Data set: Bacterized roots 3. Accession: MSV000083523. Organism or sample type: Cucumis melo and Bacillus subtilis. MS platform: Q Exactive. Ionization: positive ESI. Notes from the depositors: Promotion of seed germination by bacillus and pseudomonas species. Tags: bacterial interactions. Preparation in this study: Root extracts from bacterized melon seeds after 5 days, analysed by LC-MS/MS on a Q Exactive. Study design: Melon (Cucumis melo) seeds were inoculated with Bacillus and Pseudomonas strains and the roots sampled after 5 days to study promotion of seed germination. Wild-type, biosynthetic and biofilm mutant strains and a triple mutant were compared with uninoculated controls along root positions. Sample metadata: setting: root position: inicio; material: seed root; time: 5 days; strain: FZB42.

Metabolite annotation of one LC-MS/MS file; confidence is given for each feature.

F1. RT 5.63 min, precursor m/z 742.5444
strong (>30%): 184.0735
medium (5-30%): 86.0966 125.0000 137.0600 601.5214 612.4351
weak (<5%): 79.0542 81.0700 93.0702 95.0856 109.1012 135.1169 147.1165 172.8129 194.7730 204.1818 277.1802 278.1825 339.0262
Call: No annotation.

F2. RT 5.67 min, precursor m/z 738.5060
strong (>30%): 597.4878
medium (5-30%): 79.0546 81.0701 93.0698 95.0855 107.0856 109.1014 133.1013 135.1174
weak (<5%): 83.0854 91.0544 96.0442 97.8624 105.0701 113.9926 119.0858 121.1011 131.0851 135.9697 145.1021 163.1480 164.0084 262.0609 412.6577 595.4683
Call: Fragments are those of a phosphatidylethanolamine. Mass fits PE 36:5, C41H72NO8P, as [M+H]+.

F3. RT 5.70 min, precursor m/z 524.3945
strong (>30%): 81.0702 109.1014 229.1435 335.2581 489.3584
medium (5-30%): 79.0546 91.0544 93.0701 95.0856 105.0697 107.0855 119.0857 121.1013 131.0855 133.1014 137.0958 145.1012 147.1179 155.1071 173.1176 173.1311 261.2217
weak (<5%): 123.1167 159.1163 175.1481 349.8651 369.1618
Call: Formula only (level 4): ion C30H54NO6+; adduct uncertain.

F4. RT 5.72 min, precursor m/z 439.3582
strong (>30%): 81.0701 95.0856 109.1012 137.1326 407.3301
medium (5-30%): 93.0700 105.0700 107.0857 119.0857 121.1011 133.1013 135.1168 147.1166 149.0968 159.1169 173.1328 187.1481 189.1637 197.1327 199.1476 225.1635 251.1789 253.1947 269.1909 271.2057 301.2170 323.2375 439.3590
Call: Ion formula C30H47O2+; adduct and structure open. Confidence 0.99.

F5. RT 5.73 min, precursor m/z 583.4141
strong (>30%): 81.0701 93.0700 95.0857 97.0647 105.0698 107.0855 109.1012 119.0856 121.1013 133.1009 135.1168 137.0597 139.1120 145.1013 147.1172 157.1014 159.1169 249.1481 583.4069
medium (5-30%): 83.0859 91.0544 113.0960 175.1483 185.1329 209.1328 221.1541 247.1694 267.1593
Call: Best ion formula, uncertain: C40H55O3+. Another ion of the same compound would help confirm this. Confidence 0.88.

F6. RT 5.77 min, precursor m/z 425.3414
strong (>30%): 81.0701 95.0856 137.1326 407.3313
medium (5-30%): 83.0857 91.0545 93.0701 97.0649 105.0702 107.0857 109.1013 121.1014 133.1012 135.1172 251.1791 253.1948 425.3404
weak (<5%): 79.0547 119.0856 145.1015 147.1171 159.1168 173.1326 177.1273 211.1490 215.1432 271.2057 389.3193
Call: Ion formula C29H45O2+; adduct and structure open. Likely class: Steroids and steroid derivatives. Confidence 0.97.

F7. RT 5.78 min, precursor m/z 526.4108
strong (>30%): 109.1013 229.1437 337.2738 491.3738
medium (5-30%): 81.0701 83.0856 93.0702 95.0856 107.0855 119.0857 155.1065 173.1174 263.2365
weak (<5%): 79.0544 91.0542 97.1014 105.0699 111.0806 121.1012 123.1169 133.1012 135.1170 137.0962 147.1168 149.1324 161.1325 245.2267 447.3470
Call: Ion formula C30H56NO6+; adduct and structure open. Likely class: Glycerolipids. Confidence 1.00.

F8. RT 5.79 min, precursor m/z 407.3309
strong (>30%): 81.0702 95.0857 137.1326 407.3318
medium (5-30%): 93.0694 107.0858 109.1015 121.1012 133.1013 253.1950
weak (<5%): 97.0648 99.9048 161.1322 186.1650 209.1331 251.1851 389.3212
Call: Best ion formula, uncertain: C29H43O+. Another ion of the same compound would help confirm this. Confidence 0.62.

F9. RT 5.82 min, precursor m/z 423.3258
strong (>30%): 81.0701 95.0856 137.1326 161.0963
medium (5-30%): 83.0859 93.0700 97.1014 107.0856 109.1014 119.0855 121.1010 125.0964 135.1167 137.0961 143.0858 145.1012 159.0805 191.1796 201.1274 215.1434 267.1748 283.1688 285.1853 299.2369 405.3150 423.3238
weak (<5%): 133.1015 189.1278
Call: Ion formula C29H43O2+; adduct and structure open. Confidence 0.93.

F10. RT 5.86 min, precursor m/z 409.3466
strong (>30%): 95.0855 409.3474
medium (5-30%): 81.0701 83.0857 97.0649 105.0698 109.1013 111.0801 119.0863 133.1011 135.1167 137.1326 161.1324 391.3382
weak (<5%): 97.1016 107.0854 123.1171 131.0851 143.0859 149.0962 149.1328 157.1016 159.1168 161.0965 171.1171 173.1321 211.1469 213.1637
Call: Ion formula C29H45O+; adduct and structure open. Likely class: Steroids and steroid derivatives. Confidence 0.99.

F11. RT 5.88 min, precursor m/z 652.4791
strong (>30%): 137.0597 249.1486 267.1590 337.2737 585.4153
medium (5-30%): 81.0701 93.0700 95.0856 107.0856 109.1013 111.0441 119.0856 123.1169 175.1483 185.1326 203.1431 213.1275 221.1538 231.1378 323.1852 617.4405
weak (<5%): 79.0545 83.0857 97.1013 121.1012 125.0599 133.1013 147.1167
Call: Ion C37H66NO8+, likely [M+NH4]+ of C37H62O8; structure open. Confidence 0.95.

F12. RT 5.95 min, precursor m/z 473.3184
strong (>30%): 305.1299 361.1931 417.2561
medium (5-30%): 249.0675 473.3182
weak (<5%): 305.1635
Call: Ion C29H46O3P+, likely [M+H]+ of C29H45O3P; structure open. Likely class: Benzene and substituted derivatives. Confidence 0.92.
Structure candidates for C29H45O3P [M+H]+, most likely first: CC(C)(C)c1ccc(OP(C)(=O)Oc2ccc(C(C)(C)C)cc2C(C)(C)C)c(C(C)(C)C)c1, p=0.25 | bis(2,4-ditert-butylphenyl) methyl phosphite, COP(Oc1ccc(C(C)(C)C)cc1C(C)(C)C)Oc1ccc(C(C)(C)C)cc1C(C)(C)C, p=0.14 | Cc1cc(C(C)(C)C)c(OP(O)Oc2ccc(C(C)(C)C)cc2C(C)(C)C)c(C(C)(C)C)c1, p=0.11 | none of these, p=0.50
